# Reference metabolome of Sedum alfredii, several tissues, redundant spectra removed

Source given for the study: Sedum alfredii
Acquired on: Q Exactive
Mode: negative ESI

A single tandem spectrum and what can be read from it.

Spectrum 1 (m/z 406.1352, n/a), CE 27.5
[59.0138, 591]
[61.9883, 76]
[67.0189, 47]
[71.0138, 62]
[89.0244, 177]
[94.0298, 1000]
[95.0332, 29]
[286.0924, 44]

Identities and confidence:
1 (406.1352): Ion formula probably C16H24NO11-. Confidence 0.63.
Fragment ions: 59.0138 C2H3O2- | 67.0189 C4H3O- | 71.0138 C3H3O2- | 89.0244 C3H5O3- | 94.0298 C5H4NO-
